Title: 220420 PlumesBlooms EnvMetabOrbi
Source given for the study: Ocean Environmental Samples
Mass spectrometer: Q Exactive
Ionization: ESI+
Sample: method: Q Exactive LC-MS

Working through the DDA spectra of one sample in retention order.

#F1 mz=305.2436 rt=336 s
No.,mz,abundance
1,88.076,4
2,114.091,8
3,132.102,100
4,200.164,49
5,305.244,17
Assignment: Ion C15H33N2O4+, likely [M+H]+ of C15H32N2O4; structure open. Likely class: Carboxylic acids and derivatives.
Peak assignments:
  88.076 C4H10NO+
  114.091 C6H12NO+
  132.102 C6H14NO2+
  200.164 C11H22NO2+
  305.244 precursor

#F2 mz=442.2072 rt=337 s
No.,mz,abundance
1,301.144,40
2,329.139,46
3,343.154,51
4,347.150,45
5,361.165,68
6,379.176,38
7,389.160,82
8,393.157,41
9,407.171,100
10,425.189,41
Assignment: Ion C21H32NO9+, likely [M+NH4]+ of C21H28O9; structure open.
Peak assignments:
  301.144 C18H21O4+
  329.139 C19H21O5+
  343.154 C20H23O5+ (loss of CH9NO4)
  347.150 C19H23O6+ (loss of C2H9NO3)
  361.165 C20H25O6+ (loss of CH7NO3)
  379.176 C20H27O7+ (loss of CH5NO2)
  389.160 C21H25O7+ (loss of 2 H2O + NH3)
  407.171 C21H27O8+ (loss of H2O + NH3)

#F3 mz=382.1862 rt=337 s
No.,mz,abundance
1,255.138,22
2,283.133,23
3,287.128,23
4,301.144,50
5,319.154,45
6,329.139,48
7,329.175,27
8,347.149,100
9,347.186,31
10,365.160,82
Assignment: Ion formula C19H28NO7+; adduct and structure open.
Peak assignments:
  255.138 C17H19O2+
  283.133 C18H19O3+ (loss of CH9NO4)
  287.128 C17H19O4+ (loss of C2H9NO3)
  301.144 C18H21O4+ (loss of CH7NO3)
  319.154 C18H23O5+ (loss of CH5NO2)
  329.139 C19H21O5+ (loss of 2 H2O + NH3)
  347.149 C19H23O6+ (loss of H2O + NH3)
  365.160 C19H25O7+ (loss of NH3)

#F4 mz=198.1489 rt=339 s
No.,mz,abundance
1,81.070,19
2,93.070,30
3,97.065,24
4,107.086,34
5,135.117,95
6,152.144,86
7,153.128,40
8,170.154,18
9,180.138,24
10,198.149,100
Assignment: Ion formula C11H20NO2+; adduct and structure open.
Peak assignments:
  81.070 C6H9+
  93.070 C7H9+
  97.065 C6H9O+
  107.086 C8H11+ (loss of C3H9NO2)
  135.117 C10H15+ (loss of CH5NO2)
  152.144 C10H18N+ (loss of CH2O2)
  153.128 C10H17O+ (loss of CH3NO)
  170.154 C10H20NO+ (loss of CO)
  180.138 C11H18NO+ (loss of H2O)
  198.149 precursor

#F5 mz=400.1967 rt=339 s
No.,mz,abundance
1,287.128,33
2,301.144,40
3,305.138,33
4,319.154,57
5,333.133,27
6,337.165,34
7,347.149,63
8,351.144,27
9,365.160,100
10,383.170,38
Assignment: Ion C19H30NO8+, likely [M+NH4]+ of C19H26O8; structure open.
Peak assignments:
  287.128 C17H19O4+
  301.144 C18H21O4+ (loss of CH9NO4)
  305.138 C17H21O5+ (loss of C2H9NO3)
  319.154 C18H23O5+ (loss of CH7NO3)
  333.133 C18H21O6+ (loss of CH9NO2)
  337.165 C18H25O6+ (loss of CH5NO2)
  347.149 C19H23O6+ (loss of 2 H2O + NH3)
  351.144 C18H23O7+ (loss of CH7NO)
  365.160 C19H25O7+ (loss of H2O + NH3)
  383.170 C19H27O8+ (loss of NH3)

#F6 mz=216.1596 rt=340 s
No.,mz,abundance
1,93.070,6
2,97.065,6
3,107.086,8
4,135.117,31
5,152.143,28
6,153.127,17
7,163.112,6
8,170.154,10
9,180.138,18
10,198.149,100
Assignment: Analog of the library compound (CCCC(C)CC(CN)CC(=O)O); mass difference +27.9949, +CO. That gives C11H21NO3 ([M+H]+). Treat the relationship as a lead only.
Peak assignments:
  93.070 C7H9+
  97.065 C6H9O+
  107.086 C8H11+
  135.117 C10H15+ (loss of CH7NO3)
  152.143 C10H18N+ (loss of CH2O2 + H2O)
  153.127 C10H17O+ (loss of CH5NO2)
  163.112 C11H15O+ (loss of 2 H2O + NH3)
  170.154 C10H20NO+ (loss of CH2O2)
  180.138 C11H18NO+ (loss of 2 H2O)
  198.149 C11H20NO2+ (loss of H2O)

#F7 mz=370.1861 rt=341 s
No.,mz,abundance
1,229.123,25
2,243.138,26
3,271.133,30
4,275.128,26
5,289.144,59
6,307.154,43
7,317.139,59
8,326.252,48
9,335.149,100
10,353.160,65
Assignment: Ion C18H28NO7+, likely [M+NH4]+ of C18H24O7; structure open.
Peak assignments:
  229.123 C15H17O2+
  243.138 C16H19O2+
  271.133 C17H19O3+ (loss of CH9NO4)
  275.128 C16H19O4+ (loss of C2H9NO3)
  289.144 C17H21O4+ (loss of CH7NO3)
  307.154 C17H23O5+ (loss of CH5NO2)
  317.139 C18H21O5+ (loss of 2 H2O + NH3)
  335.149 C18H23O6+ (loss of H2O + NH3)
  353.160 C18H25O7+ (loss of NH3)

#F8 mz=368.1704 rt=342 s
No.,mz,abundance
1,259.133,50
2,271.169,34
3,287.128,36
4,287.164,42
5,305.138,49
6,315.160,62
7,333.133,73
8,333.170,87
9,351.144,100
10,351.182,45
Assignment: Ion C18H26NO7+, likely [M+NH4]+ of C18H22O7; structure open.
Peak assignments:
  259.133 C16H19O3+
  287.128 C17H19O4+ (loss of CH7NO3)
  305.138 C17H21O5+ (loss of CH5NO2)
  333.133 C18H21O6+ (loss of H2O + NH3)
  351.144 C18H23O7+ (loss of NH3)

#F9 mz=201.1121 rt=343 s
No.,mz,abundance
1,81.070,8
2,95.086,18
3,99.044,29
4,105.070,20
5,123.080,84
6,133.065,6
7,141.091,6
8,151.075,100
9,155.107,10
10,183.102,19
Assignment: Ion formula C10H17O4+; adduct and structure open.
Peak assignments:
  81.070 C6H9+
  95.086 C7H11+
  99.044 C5H7O2+
  105.070 C8H9+ (loss of C2H8O4)
  123.080 C8H11O+ (loss of C2H6O3)
  133.065 C9H9O+ (loss of CH8O3)
  141.091 C8H13O2+ (loss of C2H4O2)
  151.075 C9H11O2+ (loss of CH6O2)
  155.107 C9H15O2+ (loss of CH2O2)
  183.102 C10H15O3+ (loss of H2O)

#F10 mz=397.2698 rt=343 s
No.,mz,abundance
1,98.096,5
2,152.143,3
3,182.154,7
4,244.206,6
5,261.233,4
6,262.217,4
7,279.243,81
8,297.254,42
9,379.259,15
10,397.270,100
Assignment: Best ion formula, uncertain: C21H37N2O5+.
Peak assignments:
  98.096 C6H12N+
  182.154 C11H20NO+
  244.206 C17H26N+
  261.233 C17H29N2+
  262.217 C17H28NO+
  279.243 C17H31N2O+
  297.254 C17H33N2O2+
  379.259 C21H35N2O4+ (loss of H2O)
  397.270 precursor

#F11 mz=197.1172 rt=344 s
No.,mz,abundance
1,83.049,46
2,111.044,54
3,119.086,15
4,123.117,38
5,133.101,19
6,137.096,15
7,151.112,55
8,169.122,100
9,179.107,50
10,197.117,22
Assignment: Ion formula C11H17O3+; adduct and structure open.
Peak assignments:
  83.049 C5H7O+
  111.044 C6H7O2+ (loss of C5H10O)
  119.086 C9H11+ (loss of C2H6O3)
  123.117 C9H15+ (loss of C2H2O3)
  133.101 C10H13+ (loss of CH2O2 + H2O)
  137.096 C9H13O+ (loss of C2H4O2)
  151.112 C10H15O+ (loss of CH2O2)
  169.122 C10H17O2+ (loss of CO)
  179.107 C11H15O2+ (loss of H2O)
  197.117 precursor

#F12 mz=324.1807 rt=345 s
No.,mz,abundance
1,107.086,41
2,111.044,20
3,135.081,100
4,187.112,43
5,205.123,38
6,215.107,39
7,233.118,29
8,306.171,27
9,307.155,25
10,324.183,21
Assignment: Ion formula C17H26NO5+; adduct and structure open.
Peak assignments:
  107.086 C8H11+
  111.044 C6H7O2+
  135.081 C9H11O+
  187.112 C13H15O+
  205.123 C13H17O2+
  215.107 C14H15O2+
  233.118 C14H17O3+ (loss of C3H9NO2)
  307.155 C17H23O5+ (loss of NH3)
  324.183 precursor

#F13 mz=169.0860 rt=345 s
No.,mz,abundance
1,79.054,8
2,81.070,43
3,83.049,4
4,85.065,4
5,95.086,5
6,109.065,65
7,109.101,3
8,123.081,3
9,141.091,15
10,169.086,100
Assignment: Ion formula C9H13O3+; adduct and structure open.
Peak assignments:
  79.054 C6H7+ (loss of C3H6O3)
  81.070 C6H9+ (loss of C3H4O3)
  83.049 C5H7O+ (loss of C4H6O2)
  85.065 C5H9O+ (loss of C4H4O2)
  95.086 C7H11+ (loss of C2H2O3)
  109.065 C7H9O+ (loss of C2H4O2)
  123.081 C8H11O+ (loss of CH2O2)
  141.091 C8H13O2+ (loss of CO)
  169.086 precursor

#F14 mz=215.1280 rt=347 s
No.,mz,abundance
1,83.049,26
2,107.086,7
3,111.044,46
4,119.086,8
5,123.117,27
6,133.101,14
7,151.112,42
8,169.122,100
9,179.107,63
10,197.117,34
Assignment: Ion C11H19O4+, likely [M+H]+ of C11H18O4; structure open.
Peak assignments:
  83.049 C5H7O+
  107.086 C8H11+
  111.044 C6H7O2+
  119.086 C9H11+ (loss of C2H8O4)
  123.117 C9H15+ (loss of C2H4O4)
  133.101 C10H13+ (loss of CH6O4)
  151.112 C10H15O+ (loss of CH2O2 + H2O)
  169.122 C10H17O2+ (loss of CH2O2)
  179.107 C11H15O2+ (loss of 2 H2O)
  197.117 C11H17O3+ (loss of H2O)

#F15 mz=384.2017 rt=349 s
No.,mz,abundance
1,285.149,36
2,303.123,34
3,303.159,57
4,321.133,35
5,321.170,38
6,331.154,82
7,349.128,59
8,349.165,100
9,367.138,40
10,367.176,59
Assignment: Ion C19H30NO7+, likely [M+NH4]+ of C19H26O7; structure open.
Peak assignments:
  285.149 C18H21O3+ (loss of CH9NO4)
  303.123 C17H19O5+ (loss of C2H11NO2)
  303.159 C18H23O4+ (loss of CH7NO3)
  321.133 C17H21O6+ (loss of C2H9NO)
  321.170 C18H25O5+ (loss of CH5NO2)
  331.154 C19H23O5+ (loss of 2 H2O + NH3)
  349.165 C19H25O6+ (loss of H2O + NH3)
  367.176 C19H27O7+ (loss of NH3)

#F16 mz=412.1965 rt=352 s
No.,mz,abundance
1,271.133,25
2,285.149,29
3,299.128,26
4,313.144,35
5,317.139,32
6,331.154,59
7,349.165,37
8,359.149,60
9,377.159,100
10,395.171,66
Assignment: Ion C20H30NO8+, likely [M+NH4]+ of C20H26O8; structure open.
Peak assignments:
  271.133 C17H19O3+
  285.149 C18H21O3+
  299.128 C18H19O4+
  313.144 C19H21O4+ (loss of CH9NO4)
  317.139 C18H21O5+ (loss of C2H9NO3)
  331.154 C19H23O5+ (loss of CH7NO3)
  349.165 C19H25O6+ (loss of CH5NO2)
  359.149 C20H23O6+ (loss of 2 H2O + NH3)
  377.159 C20H25O7+ (loss of H2O + NH3)
  395.171 C20H27O8+ (loss of NH3)

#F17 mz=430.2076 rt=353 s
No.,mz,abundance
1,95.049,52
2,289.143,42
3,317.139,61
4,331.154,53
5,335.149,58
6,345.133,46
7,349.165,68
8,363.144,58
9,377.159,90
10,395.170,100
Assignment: Ion C20H32NO9+, likely [M+NH4]+ of C20H28O9; structure open.
Peak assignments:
  95.049 C6H7O+
  289.143 C17H21O4+
  317.139 C18H21O5+
  331.154 C19H23O5+ (loss of CH9NO4)
  335.149 C18H23O6+ (loss of C2H9NO3)
  345.133 C19H21O6+ (loss of CH11NO3)
  349.165 C19H25O6+ (loss of CH7NO3)
  363.144 C19H23O7+ (loss of CH9NO2)
  377.159 C20H25O7+ (loss of 2 H2O + NH3)
  395.170 C20H27O8+ (loss of H2O + NH3)

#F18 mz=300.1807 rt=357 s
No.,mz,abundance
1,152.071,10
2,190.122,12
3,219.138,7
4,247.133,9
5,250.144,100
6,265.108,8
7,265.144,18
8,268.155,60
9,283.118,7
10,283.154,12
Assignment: Ion formula C15H26NO5+; adduct and structure open.
Peak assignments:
  152.071 C8H10NO2+
  190.122 C12H16NO+
  219.138 C14H19O2+ (loss of CH7NO3)
  247.133 C15H19O3+ (loss of 2 H2O + NH3)
  250.144 C14H20NO3+ (loss of CH6O2)
  265.144 C15H21O4+ (loss of H2O + NH3)
  268.155 C14H22NO4+ (loss of CH4O)
  283.154 C15H23O5+ (loss of NH3)

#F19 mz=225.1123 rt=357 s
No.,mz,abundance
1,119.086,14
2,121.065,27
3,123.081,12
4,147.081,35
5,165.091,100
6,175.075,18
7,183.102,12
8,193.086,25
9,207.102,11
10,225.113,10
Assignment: Ion C12H17O4+, likely [M+H]+ of C12H16O4; structure open.
Peak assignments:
  119.086 C9H11+
  121.065 C8H9O+
  123.081 C8H11O+
  147.081 C10H11O+ (loss of C2H6O3)
  165.091 C10H13O2+ (loss of C2H4O2)
  175.075 C11H11O2+ (loss of CH6O2)
  183.102 C10H15O3+ (loss of C2H2O)
  193.086 C11H13O3+ (loss of CH4O)
  207.102 C12H15O3+ (loss of H2O)
  225.113 precursor

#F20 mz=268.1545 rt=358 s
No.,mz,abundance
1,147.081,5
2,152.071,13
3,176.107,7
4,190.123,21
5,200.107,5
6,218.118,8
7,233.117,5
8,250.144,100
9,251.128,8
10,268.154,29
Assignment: Ion formula C14H22NO4+; adduct and structure open. Co-elutes with F18, which gives this ion as a fragment: possibly formed in the source.
Peak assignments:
  147.081 C10H11O+
  152.071 C8H10NO2+
  176.107 C11H14NO+ (loss of C3H8O3)
  190.123 C12H16NO+ (loss of C2H6O3)
  200.107 C13H14NO+ (loss of CH8O3)
  218.118 C13H16NO2+ (loss of CH6O2)
  233.117 C14H17O3+ (loss of H2O + NH3)
  250.144 C14H20NO3+ (loss of H2O)
  251.128 C14H19O4+ (loss of NH3)
  268.154 precursor

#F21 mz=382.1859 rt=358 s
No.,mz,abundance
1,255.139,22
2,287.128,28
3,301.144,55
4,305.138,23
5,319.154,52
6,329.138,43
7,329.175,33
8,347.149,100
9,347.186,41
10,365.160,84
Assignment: Ion C19H28NO7+, likely [M+NH4]+ of C19H24O7; structure open.
Peak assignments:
  255.139 C17H19O2+
  287.128 C17H19O4+ (loss of C2H9NO3)
  301.144 C18H21O4+ (loss of CH7NO3)
  305.138 C17H21O5+ (loss of C2H7NO2)
  319.154 C18H23O5+ (loss of CH5NO2)
  329.138 C19H21O5+ (loss of 2 H2O + NH3)
  347.149 C19H23O6+ (loss of H2O + NH3)
  365.160 C19H25O7+ (loss of NH3)

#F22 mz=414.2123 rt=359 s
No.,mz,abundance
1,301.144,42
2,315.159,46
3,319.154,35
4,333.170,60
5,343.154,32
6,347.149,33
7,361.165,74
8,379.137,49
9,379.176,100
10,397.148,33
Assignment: Ion C20H32NO8+, likely [M+NH4]+ of C20H28O8; structure open.
Peak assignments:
  301.144 C18H21O4+
  315.159 C19H23O4+ (loss of CH9NO4)
  319.154 C18H23O5+ (loss of C2H9NO3)
  333.170 C19H25O5+ (loss of CH7NO3)
  343.154 C20H23O5+ (loss of H9NO3)
  347.149 C19H23O6+ (loss of CH9NO2)
  361.165 C20H25O6+ (loss of 2 H2O + NH3)
  379.176 C20H27O7+ (loss of H2O + NH3)

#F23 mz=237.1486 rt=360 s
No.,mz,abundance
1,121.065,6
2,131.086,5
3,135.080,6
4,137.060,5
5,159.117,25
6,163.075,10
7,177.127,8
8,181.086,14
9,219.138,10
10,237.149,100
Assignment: Ion formula C14H21O3+; adduct and structure open.
Peak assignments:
  121.065 C8H9O+
  131.086 C10H11+
  135.080 C9H11O+
  137.060 C8H9O2+
  159.117 C12H15+ (loss of C2H6O3)
  163.075 C10H11O2+ (loss of C4H10O)
  177.127 C12H17O+ (loss of C2H4O2)
  181.086 C10H13O3+ (loss of C4H8)
  219.138 C14H19O2+ (loss of H2O)
  237.149 precursor

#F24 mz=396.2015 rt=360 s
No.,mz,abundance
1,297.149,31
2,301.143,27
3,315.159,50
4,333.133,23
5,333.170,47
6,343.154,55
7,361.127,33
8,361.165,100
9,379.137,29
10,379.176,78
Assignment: Ion C20H30NO7+, likely [M+NH4]+ of C20H26O7; structure open.
Peak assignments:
  297.149 C19H21O3+ (loss of CH9NO4)
  301.143 C18H21O4+ (loss of C2H9NO3)
  315.159 C19H23O4+ (loss of CH7NO3)
  333.133 C18H21O6+ (loss of C2H9NO)
  333.170 C19H25O5+ (loss of CH5NO2)
  343.154 C20H23O5+ (loss of 2 H2O + NH3)
  361.165 C20H25O6+ (loss of H2O + NH3)
  379.176 C20H27O7+ (loss of NH3)

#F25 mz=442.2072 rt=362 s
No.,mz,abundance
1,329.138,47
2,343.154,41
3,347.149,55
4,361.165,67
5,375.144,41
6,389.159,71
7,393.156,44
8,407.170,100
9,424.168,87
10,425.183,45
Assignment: Ion C21H32NO9+, likely [M+NH4]+ of C21H28O9; structure open.
Peak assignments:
  329.138 C19H21O5+
  343.154 C20H23O5+ (loss of CH9NO4)
  347.149 C19H23O6+ (loss of C2H9NO3)
  361.165 C20H25O6+ (loss of CH7NO3)
  375.144 C20H23O7+ (loss of CH9NO2)
  389.159 C21H25O7+ (loss of 2 H2O + NH3)
  393.156 C20H25O8+ (loss of CH7NO)
  407.170 C21H27O8+ (loss of H2O + NH3)

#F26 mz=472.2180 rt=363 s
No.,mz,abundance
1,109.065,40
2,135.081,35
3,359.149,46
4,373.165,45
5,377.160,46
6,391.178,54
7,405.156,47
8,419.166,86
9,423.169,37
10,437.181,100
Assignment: Ion C22H34NO10+, likely [M+NH4]+ of C22H30O10; structure open.
Peak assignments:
  109.065 C7H9O+
  135.081 C9H11O+
  359.149 C20H23O6+
  373.165 C21H25O6+ (loss of CH9NO4)
  377.160 C20H25O7+ (loss of C2H9NO3)
  405.156 C21H25O8+ (loss of CH9NO2)
  437.181 C22H29O9+ (loss of H2O + NH3)

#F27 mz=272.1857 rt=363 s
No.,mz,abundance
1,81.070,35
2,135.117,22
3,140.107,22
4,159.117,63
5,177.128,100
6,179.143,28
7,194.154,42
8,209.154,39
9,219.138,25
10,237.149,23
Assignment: Ion formula C14H26NO4+; adduct and structure open.
Peak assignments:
  81.070 C6H9+
  135.117 C10H15+
  159.117 C12H15+
  177.128 C12H17O+ (loss of C2H9NO3)
  179.143 C12H19O+ (loss of C2H7NO3)
  194.154 C12H20NO+ (loss of C2H6O3)
  209.154 C13H21O2+ (loss of CH5NO2)
  219.138 C14H19O2+ (loss of 2 H2O + NH3)
  237.149 C14H21O3+ (loss of H2O + NH3)

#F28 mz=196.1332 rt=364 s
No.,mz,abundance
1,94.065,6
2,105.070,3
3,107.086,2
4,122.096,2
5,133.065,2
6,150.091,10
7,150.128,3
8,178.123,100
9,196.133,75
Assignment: Ion formula C11H18NO2+; adduct and structure open.
Peak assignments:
  94.065 C6H8N+
  150.091 C9H12NO+ (loss of C2H6O)
  178.123 C11H16NO+ (loss of H2O)
  196.133 precursor

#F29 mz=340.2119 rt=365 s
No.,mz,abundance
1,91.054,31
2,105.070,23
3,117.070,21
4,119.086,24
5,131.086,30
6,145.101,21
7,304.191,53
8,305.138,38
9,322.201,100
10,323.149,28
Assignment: Ion formula C18H30NO5+; adduct and structure open.
Peak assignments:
  91.054 C7H7+
  105.070 C8H9+
  117.070 C9H9+
  119.086 C9H11+
  131.086 C10H11+
  145.101 C11H13+
  304.191 C18H26NO3+ (loss of 2 H2O)
  322.201 C18H28NO4+ (loss of H2O)

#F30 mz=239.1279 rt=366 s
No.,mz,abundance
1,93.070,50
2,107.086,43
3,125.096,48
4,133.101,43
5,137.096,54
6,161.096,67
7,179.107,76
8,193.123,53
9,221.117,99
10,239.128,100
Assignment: Ion C13H19O4+, likely [M+H]+ of C13H18O4; structure open.
Peak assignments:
  93.070 C7H9+
  107.086 C8H11+
  125.096 C8H13O+
  133.101 C10H13+
  137.096 C9H13O+
  161.096 C11H13O+ (loss of C2H6O3)
  179.107 C11H15O2+ (loss of C2H4O2)
  193.123 C12H17O2+ (loss of CH2O2)
  221.117 C13H17O3+ (loss of H2O)
  239.128 precursor

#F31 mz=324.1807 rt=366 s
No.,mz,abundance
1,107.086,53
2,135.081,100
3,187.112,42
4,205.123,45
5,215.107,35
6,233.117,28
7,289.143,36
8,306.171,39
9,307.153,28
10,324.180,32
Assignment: Ion formula C17H26NO5+; adduct and structure open.
Peak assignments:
  107.086 C8H11+
  135.081 C9H11O+
  187.112 C13H15O+
  205.123 C13H17O2+
  215.107 C14H15O2+
  233.117 C14H17O3+ (loss of C3H9NO2)
  306.171 C17H24NO4+ (loss of H2O)
  324.180 precursor

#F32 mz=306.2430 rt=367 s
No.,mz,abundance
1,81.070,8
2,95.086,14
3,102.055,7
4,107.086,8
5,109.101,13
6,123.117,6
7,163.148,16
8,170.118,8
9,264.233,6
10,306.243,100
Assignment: Ion formula C19H32NO2+; adduct and structure open.
Peak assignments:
  81.070 C6H9+
  95.086 C7H11+
  102.055 C4H8NO2+
  107.086 C8H11+
  109.101 C8H13+
  123.117 C9H15+
  163.148 C12H19+
  170.118 C9H16NO2+
  264.233 C17H30NO+ (loss of C2H2O)
  306.243 precursor

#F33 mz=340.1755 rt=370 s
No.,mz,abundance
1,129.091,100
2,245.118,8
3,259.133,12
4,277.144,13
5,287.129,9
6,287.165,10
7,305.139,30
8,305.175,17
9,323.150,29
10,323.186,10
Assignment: Ion C17H26NO6+, likely [M+NH4]+ of C17H22O6; structure open.
Peak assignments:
  129.091 C7H13O2+
  245.118 C15H17O3+ (loss of C2H9NO3)
  259.133 C16H19O3+ (loss of CH7NO3)
  277.144 C16H21O4+ (loss of CH5NO2)
  287.129 C17H19O4+ (loss of 2 H2O + NH3)
  305.139 C17H21O5+ (loss of H2O + NH3)
  323.150 C17H23O6+ (loss of NH3)

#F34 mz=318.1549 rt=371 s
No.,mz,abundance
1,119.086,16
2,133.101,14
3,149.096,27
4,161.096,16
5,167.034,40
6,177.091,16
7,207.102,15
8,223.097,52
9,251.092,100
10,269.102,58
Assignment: Ion C14H24NO7+, likely [M+NH4]+ of C14H20O7; structure open.
Peak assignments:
  119.086 C9H11+
  133.101 C10H13+
  149.096 C10H13O+
  161.096 C11H13O+
  167.034 C8H7O4+
  177.091 C11H13O2+
  207.102 C12H15O3+
  223.097 C12H15O4+ (loss of C2H9NO3)
  251.092 C13H15O5+ (loss of CH9NO2)
  269.102 C13H17O6+ (loss of CH7NO)

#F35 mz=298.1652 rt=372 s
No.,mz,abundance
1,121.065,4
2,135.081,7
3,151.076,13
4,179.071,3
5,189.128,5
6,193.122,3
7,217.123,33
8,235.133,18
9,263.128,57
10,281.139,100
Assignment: Ion C15H24NO5+, likely [M+NH4]+ of C15H20O5; structure open.
Peak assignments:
  121.065 C8H9O+
  135.081 C9H11O+
  151.076 C9H11O2+
  189.128 C13H17O+
  217.123 C14H17O2+ (loss of CH7NO3)
  235.133 C14H19O3+ (loss of CH5NO2)
  263.128 C15H19O4+ (loss of H2O + NH3)
  281.139 C15H21O5+ (loss of NH3)

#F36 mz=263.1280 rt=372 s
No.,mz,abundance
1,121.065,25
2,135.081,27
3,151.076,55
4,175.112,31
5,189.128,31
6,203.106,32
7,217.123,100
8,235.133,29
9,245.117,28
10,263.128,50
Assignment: Ion formula C15H19O4+; adduct and structure open.
Peak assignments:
  121.065 C8H9O+
  135.081 C9H11O+
  151.076 C9H11O2+
  175.112 C12H15O+ (loss of C3H4O3)
  189.128 C13H17O+ (loss of C2H2O3)
  203.106 C13H15O2+ (loss of C2H4O2)
  217.123 C14H17O2+ (loss of CH2O2)
  235.133 C14H19O3+ (loss of CO)
  245.117 C15H17O3+ (loss of H2O)
  263.128 precursor

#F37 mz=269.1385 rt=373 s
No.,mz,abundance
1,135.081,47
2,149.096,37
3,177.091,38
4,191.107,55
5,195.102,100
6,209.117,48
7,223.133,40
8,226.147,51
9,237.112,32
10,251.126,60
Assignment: Ion C14H21O5+, likely [M+H]+ of C14H20O5; structure open.
Peak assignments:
  135.081 C9H11O+
  149.096 C10H13O+
  177.091 C11H13O2+ (loss of C3H8O3)
  191.107 C12H15O2+ (loss of C2H6O3)
  195.102 C11H15O3+ (loss of C3H6O2)
  209.117 C12H17O3+ (loss of C2H4O2)
  223.133 C13H19O3+ (loss of CH2O2)
  237.112 C13H17O4+ (loss of CH4O)

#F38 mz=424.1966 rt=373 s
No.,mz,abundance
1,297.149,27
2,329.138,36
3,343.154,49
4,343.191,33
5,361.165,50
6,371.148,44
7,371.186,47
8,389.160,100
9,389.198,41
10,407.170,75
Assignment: Ion C21H30NO8+, likely [M+NH4]+ of C21H26O8; structure open.
Peak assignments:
  297.149 C19H21O3+
  329.138 C19H21O5+ (loss of C2H9NO3)
  343.154 C20H23O5+ (loss of CH7NO3)
  361.165 C20H25O6+ (loss of CH5NO2)
  371.148 C21H23O6+ (loss of 2 H2O + NH3)
  389.160 C21H25O7+ (loss of H2O + NH3)
  407.170 C21H27O8+ (loss of NH3)
